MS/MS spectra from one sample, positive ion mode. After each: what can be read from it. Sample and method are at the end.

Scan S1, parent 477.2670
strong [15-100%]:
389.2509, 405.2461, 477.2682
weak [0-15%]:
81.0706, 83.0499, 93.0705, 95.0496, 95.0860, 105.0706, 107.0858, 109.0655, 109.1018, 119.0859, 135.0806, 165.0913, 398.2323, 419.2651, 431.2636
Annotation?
Likely formula C21H42O10 ([M+Na]+, ion C21H42NaO10+). This ion alone may not settle the call. It comes off at 364 s.
Fragment ions: 477.2682 C21H42NaO10+ (precursor); 431.2636 C20H40NaO8+ (CH2O2 lost); 419.2651 C21H39O8+ (H3NaO2 lost); 405.2461 C18H38NaO8+ (C3H4O2 lost); 389.2509 C18H38NaO7+ (C3H4O3 lost); 165.0913 C10H13O2+; 135.0806 C9H11O+; 119.0859 C9H11+; 109.1018 C8H13+; 109.0655 C7H9O+; 107.0858 C8H11+; 105.0706 C8H9+; 95.0860 C7H11+; 95.0496 C6H7O+; 93.0705 C7H9+; 83.0499 C5H7O+; 81.0706 C6H9+

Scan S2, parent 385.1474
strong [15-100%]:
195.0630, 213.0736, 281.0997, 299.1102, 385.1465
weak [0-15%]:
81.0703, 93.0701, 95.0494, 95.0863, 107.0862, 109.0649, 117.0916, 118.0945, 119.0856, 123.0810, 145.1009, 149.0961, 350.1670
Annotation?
Likely formula C16H26O9 ([M+Na]+, ion C16H26NaO9+). It comes off at 364 s.
Structure candidates for C16H26O9 [M+Na]+, most likely first: CC(O)CC(=O)OC(C)CC(=O)OC(C)CC(=O)OC(C)CC(=O)O, p=0.46; CCC(O)C(=O)OC(CC)C(=O)OC(CC)C(=O)OC(CC)C(=O)O, p=0.04; something else, p=0.50
Fragment ions: 385.1465 C16H26NaO9+ (precursor); 299.1102 C12H20NaO7+ (C4H6O2 lost); 281.0997 C12H18NaO6+; 213.0736 C8H14NaO5+; 195.0630 C8H12NaO4+; 149.0961 C10H13O+; 145.1009 C11H13+; 123.0810 C8H11O+; 119.0856 C9H11+; 117.0916 C6H13O2+; 109.0649 C7H9O+; 107.0862 C8H11+; 95.0863 C7H11+; 95.0494 C6H7O+; 93.0701 C7H9+; 81.0703 C6H9+

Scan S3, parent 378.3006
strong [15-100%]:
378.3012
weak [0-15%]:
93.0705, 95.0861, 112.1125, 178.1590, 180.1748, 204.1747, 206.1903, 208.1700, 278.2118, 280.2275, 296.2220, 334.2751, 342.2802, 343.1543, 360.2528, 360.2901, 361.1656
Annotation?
The ion is C23H40NO3+. It comes off at 357 s.
Fragment ions: 378.3012 C23H40NO3+ (precursor); 360.2901 C23H38NO2+ (H2O lost); 342.2802 C23H36NO+ (2 H2O lost); 334.2751 C21H36NO2+ (C2H4O lost); 296.2220 C17H30NO3+ (C6H10 lost); 280.2275 C17H30NO2+ (C6H10O lost); 278.2118 C17H28NO2+; 208.1700 C13H22NO+; 206.1903 C14H24N+; 204.1747 C14H22N+; 180.1748 C12H22N+; 178.1590 C12H20N+; 112.1125 C7H14N+; 95.0861 C7H11+; 93.0705 C7H9+

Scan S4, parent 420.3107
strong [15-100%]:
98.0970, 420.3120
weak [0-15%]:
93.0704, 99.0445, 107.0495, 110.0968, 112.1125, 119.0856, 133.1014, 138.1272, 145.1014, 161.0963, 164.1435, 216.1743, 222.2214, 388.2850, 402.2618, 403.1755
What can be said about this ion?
Likely formula C25H41NO4 ([M+H]+, ion C25H42NO4+). It comes off at 366 s.
Fragment ions: 420.3120 C25H42NO4+ (precursor); 222.2214 C15H28N+; 138.1272 C9H16N+; 112.1125 C7H14N+; 107.0495 C7H7O+; 98.0970 C6H12N+; 93.0704 C7H9+

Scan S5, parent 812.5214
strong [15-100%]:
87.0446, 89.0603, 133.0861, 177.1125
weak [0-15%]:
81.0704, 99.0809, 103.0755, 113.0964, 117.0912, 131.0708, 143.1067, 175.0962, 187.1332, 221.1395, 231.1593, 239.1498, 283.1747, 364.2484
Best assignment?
Likely formula C36H74O18 ([M+NH4]+, ion C36H78NO18+). Class: Organooxygen compounds. It comes off at 353 s.
Structure candidates for C36H74O18 [M+NH4]+, most likely first: CCC(COCCOCCOCCOCCOCCO)(COCCOCCOCCOCCOCCO)COCCOCCOCCOCCOCCO, p=0.30; CCC(COCCOCCOCCOCCO)(COCCOCCOCCOCCO)COCCOCCOCCOCCOCCOCCOCCO (in silico), p=0.05; CCC(CO)(COCCOCCOCCOCCOCCOCCOCCO)COCCOCCOCCOCCOCCOCCOCCOCCO (in silico), p=0.04; something else, p=0.61
Fragment ions: 364.2484 C21H34NO4+; 177.1125 C8H17O4+; 143.1067 C8H15O2+; 133.0861 C6H13O3+; 131.0708 C6H11O3+; 113.0964 C7H13O+; 99.0809 C6H11O+; 89.0603 C4H9O2+; 87.0446 C4H7O2+; 81.0704 C6H9+

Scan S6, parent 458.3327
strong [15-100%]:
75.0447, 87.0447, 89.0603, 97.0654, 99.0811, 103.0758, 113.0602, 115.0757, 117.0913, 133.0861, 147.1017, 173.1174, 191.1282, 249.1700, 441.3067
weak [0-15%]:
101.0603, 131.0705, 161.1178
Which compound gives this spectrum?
Likely formula C21H44O9 ([M+NH4]+, ion C21H48NO9+). It comes off at 351 s.
Fragment ions: 441.3067 C21H45O9+ (NH3 lost); 249.1700 C12H25O5+; 191.1282 C9H19O4+; 173.1174 C9H17O3+; 161.1178 C8H17O3+; 147.1017 C7H15O3+; 133.0861 C6H13O3+; 131.0705 C6H11O3+; 117.0913 C6H13O2+; 115.0757 C6H11O2+; 113.0602 C6H9O2+; 103.0758 C5H11O2+; 101.0603 C5H9O2+; 99.0811 C6H11O+; 97.0654 C6H9O+; 89.0603 C4H9O2+; 87.0447 C4H7O2+; 75.0447 C3H7O2+

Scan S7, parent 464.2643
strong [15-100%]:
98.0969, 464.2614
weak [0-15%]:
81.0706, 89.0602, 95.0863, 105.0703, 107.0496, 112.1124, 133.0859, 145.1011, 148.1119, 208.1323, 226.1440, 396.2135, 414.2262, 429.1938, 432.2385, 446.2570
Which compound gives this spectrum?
The ion is C25H38NO7+. It comes off at 359 s.
Fragment ions: 464.2614 C25H38NO7+ (precursor); 432.2385 C24H34NO6+ (CH4O lost); 112.1124 C7H14N+; 98.0969 C6H12N+

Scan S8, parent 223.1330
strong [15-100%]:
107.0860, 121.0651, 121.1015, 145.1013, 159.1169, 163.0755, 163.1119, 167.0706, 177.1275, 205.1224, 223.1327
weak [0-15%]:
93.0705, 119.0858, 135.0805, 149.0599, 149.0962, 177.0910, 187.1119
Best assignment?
The ion is C13H19O3+. It comes off at 342 s.
Fragment ions: 223.1327 C13H19O3+ (precursor); 205.1224 C13H17O2+ (H2O lost); 187.1119 C13H15O+ (2 H2O lost); 177.1275 C12H17O+ (CH2O2 lost); 177.0910 C11H13O2+ (C2H6O lost); 167.0706 C9H11O3+ (C4H8 lost); 163.1119 C11H15O+ (C2H4O2 lost); 163.0755 C10H11O2+ (C3H8O lost); 159.1169 C12H15+ (CH2O2 + H2O lost); 149.0962 C10H13O+ (C3H6O2 lost); 149.0599 C9H9O2+ (C4H10O lost); 145.1013 C11H13+ (C2H6O3 lost); 135.0805 C9H11O+ (C4H8O2 lost); 121.1015 C9H13+; 121.0651 C8H9O+; 119.0858 C9H11+; 107.0860 C8H11+; 93.0705 C7H9+

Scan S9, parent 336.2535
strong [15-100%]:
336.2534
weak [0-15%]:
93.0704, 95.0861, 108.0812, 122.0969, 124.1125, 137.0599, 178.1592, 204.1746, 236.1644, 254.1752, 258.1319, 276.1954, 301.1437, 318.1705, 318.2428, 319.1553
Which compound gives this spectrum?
Likely formula C20H33NO3 ([M+H]+, ion C20H34NO3+). It comes off at 341 s.
Fragment ions: 336.2534 C20H34NO3+ (precursor); 318.2428 C20H32NO2+ (H2O lost); 254.1752 C14H24NO3+ (C6H10 lost); 236.1644 C14H22NO2+; 204.1746 C14H22N+; 178.1592 C12H20N+; 137.0599 C8H9O2+; 124.1125 C8H14N+; 122.0969 C8H12N+; 108.0812 C7H10N+; 95.0861 C7H11+; 93.0704 C7H9+

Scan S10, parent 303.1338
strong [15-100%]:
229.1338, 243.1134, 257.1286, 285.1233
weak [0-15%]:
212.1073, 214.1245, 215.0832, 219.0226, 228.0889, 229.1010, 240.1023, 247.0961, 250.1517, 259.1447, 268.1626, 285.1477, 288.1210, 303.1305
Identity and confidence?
Likely formula C16H18N2O4 ([M+H]+, ion C16H19N2O4+). It comes off at 346 s.
Structure candidates for C16H18N2O4 [M+H]+, most likely first: C=CC1=C(C)C(=CC2=C(C)C(CCC(=O)O)C(=O)N2)NC1=O, p=0.10; CCC1=C(C)C(=O)NC1=CC1=NC(=O)C(CCC(=O)O)=C1C (in silico), p=0.07; something else, p=0.83
Fragment ions: 285.1233 C16H17N2O3+ (H2O lost); 257.1286 C15H17N2O2+ (CH2O2 lost); 243.1134 C14H15N2O2+ (C2H4O2 lost); 229.1338 C14H17N2O+ (C2H2O3 lost); 212.1073 C14H14NO+ (C2H5NO3 lost)

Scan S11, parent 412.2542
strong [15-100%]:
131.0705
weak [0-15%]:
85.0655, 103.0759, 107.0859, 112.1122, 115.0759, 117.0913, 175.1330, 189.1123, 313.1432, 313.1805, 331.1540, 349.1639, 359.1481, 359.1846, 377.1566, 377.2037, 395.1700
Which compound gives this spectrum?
Likely formula C18H34O9 ([M+NH4]+, ion C18H38NO9+). It comes off at 378 s.
Fragment ions: 175.1330 C9H19O3+; 131.0705 C6H11O3+; 117.0913 C6H13O2+; 103.0759 C5H11O2+

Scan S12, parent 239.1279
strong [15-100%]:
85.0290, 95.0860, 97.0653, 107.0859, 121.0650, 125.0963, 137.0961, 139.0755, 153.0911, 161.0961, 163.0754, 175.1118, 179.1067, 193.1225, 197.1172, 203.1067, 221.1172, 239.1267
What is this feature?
Unassigned. It comes off at 361 s.

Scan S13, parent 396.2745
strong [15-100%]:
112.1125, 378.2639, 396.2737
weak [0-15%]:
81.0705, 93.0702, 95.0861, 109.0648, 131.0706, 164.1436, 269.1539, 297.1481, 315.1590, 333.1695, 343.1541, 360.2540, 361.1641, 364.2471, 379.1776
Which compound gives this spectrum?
Likely formula C22H37NO5 ([M+H]+, ion C22H38NO5+). It comes off at 374 s.
Fragment ions: 396.2737 C22H38NO5+ (precursor); 378.2639 C22H36NO4+ (H2O lost); 112.1125 C7H14N+

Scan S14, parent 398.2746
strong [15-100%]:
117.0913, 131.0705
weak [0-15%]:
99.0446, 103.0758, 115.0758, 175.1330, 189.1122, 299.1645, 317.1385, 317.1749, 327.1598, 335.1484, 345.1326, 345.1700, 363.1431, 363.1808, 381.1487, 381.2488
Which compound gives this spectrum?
Likely formula C18H36O8 ([M+NH4]+, ion C18H40NO8+). Class: Organooxygen compounds. It comes off at 369 s.
Structure candidates for C18H36O8 [M+NH4]+, most likely first: CC(O)COC(C)COC(C)COC(C)COC(C)COC(C)C(=O)O (in silico), p=0.14; CC(O)COC(C)COC(C)COC(C)C(=O)OC(C)COC(C)CO, p=0.05; something else, p=0.81
Fragment ions: 381.2488 C18H37O8+ (NH3 lost); 189.1122 C9H17O4+; 175.1330 C9H19O3+; 131.0705 C6H11O3+; 117.0913 C6H13O2+; 115.0758 C6H11O2+; 103.0758 C5H11O2+

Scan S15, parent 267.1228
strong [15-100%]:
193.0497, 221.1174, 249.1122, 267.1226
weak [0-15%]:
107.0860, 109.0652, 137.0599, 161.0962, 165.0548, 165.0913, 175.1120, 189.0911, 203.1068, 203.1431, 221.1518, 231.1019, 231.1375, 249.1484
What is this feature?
Likely formula C14H18O5 ([M+H]+, ion C14H19O5+). It comes off at 357 s.
Fragment ions: 267.1226 C14H19O5+ (precursor); 249.1122 C14H17O4+ (H2O lost); 231.1019 C14H15O3+ (2 H2O lost); 221.1174 C13H17O3+ (CH2O2 lost); 203.1068 C13H15O2+ (CH2O2 + H2O lost); 193.0497 C10H9O4+ (C4H10O lost); 189.0911 C12H13O2+ (C2H6O3 lost); 175.1120 C12H15O+ (C2H4O4 lost); 165.0913 C10H13O2+; 165.0548 C9H9O3+; 161.0962 C11H13O+; 137.0599 C8H9O2+; 109.0652 C7H9O+; 107.0860 C8H11+

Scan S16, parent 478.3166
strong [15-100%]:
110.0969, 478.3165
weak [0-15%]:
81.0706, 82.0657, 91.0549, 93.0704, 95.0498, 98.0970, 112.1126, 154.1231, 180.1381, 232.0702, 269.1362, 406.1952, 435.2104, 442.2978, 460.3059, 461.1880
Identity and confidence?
The ion is C27H44NO6+. It comes off at 382 s.
Fragment ions: 478.3165 C27H44NO6+ (precursor); 460.3059 C27H42NO5+ (H2O lost); 180.1381 C11H18NO+; 112.1126 C7H14N+; 110.0969 C7H12N+; 98.0970 C6H12N+; 95.0498 C6H7O+; 93.0704 C7H9+; 91.0549 C7H7+; 81.0706 C6H9+

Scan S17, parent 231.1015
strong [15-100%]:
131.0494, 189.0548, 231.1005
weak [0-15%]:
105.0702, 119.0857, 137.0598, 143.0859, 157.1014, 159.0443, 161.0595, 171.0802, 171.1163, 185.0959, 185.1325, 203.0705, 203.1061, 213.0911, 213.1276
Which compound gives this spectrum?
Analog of Murrayone (C=C(C)C(=O)Cc1c(OC)ccc2ccc(=O)oc12); mass difference -27.9949, -CO. So [M+H]+ of C14H14O3. The formula is firmer than the structure. It comes off at 373 s.
Fragment ions: 231.1005 C14H15O3+ (precursor); 213.0911 C14H13O2+ (H2O lost); 203.1061 C13H15O2+ (CO lost); 203.0705 C12H11O3+ (C2H4 lost); 189.0548 C11H9O3+ (C3H6 lost); 185.0959 C13H13O+ (CH2O2 lost); 171.0802 C12H11O+ (C2H4O2 lost); 161.0595 C10H9O2+ (C4H6O lost); 159.0443 C10H7O2+ (C4H8O lost); 157.1014 C12H13+ (C2H2O3 lost); 131.0494 C9H7O+; 105.0702 C8H9+

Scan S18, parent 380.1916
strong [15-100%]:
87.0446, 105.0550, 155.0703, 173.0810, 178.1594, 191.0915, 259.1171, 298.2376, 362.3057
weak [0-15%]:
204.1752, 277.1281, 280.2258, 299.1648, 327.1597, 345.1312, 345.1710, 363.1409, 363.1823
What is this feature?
Likely formula C16H26O9 ([M+NH4]+, ion C16H30NO9+). Class: Carboxylic acids and derivatives. It comes off at 365 s.
Structure candidates for C16H26O9 [M+NH4]+, most likely first: CC(O)CC(=O)OC(C)CC(=O)OC(C)CC(=O)OC(C)CC(=O)O, p=0.50; something else, p=0.50
Fragment ions: 277.1281 C12H21O7+; 204.1752 C14H22N+; 191.0915 C8H15O5+; 178.1594 C12H20N+; 173.0810 C8H13O4+; 155.0703 C8H11O3+; 105.0550 C4H9O3+; 87.0446 C4H7O2+

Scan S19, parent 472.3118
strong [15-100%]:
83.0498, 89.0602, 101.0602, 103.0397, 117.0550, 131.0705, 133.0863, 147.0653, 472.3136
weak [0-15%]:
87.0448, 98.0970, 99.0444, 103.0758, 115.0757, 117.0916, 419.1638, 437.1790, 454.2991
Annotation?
Likely formula C21H42O10 ([M+NH4]+, ion C21H46NO10+). Class: Carboxylic acids and derivatives. It comes off at 364 s.
Structure candidates for C21H42O10 [M+NH4]+, most likely first: CCCCOCCOCCOCCOCCOCCOCCOCCOCC(=O)OC, p=0.07; CCCOCCOCCOCCOCCOCCOCCOCCOCCC(=O)OC, p=0.04; COC(=O)CCOCCOCCOCCOCCOCCOCCOCCOC(C)C, p=0.03; something else, p=0.86
Fragment ions: 472.3136 C21H46NO10+ (precursor); 147.0653 C6H11O4+; 133.0863 C6H13O3+; 131.0705 C6H11O3+; 117.0916 C6H13O2+; 117.0550 C5H9O3+; 115.0757 C6H11O2+; 103.0758 C5H11O2+; 103.0397 C4H7O3+; 101.0602 C5H9O2+; 99.0444 C5H7O2+; 89.0602 C4H9O2+; 87.0448 C4H7O2+; 83.0498 C5H7O+

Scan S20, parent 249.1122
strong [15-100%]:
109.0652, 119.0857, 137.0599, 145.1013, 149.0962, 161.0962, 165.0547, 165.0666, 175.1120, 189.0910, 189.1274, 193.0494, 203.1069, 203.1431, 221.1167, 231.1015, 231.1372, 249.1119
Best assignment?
The ion is C14H17O4+. Co-elutes with S15, which gives this ion as a fragment: possibly formed in the source. It comes off at 356 s.
Fragment ions: 249.1119 C14H17O4+ (precursor); 231.1015 C14H15O3+ (H2O lost); 203.1069 C13H15O2+ (CH2O2 lost); 193.0494 C10H9O4+ (C4H8 lost); 189.0910 C12H13O2+ (C2H4O2 lost); 175.1120 C12H15O+ (C2H2O3 lost); 165.0547 C9H9O3+ (C5H8O lost); 161.0962 C11H13O+ (C3H4O3 lost); 149.0962 C10H13O+; 145.1013 C11H13+; 137.0599 C8H9O2+; 119.0857 C9H11+; 109.0652 C7H9O+

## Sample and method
Source given for the study: environmental samples
MS platform: Q Exactive
Preparation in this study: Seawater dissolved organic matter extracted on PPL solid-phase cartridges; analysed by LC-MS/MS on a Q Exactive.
Extract: PPL solid phase extraction
Setting: coastal survey (SMART)
Material: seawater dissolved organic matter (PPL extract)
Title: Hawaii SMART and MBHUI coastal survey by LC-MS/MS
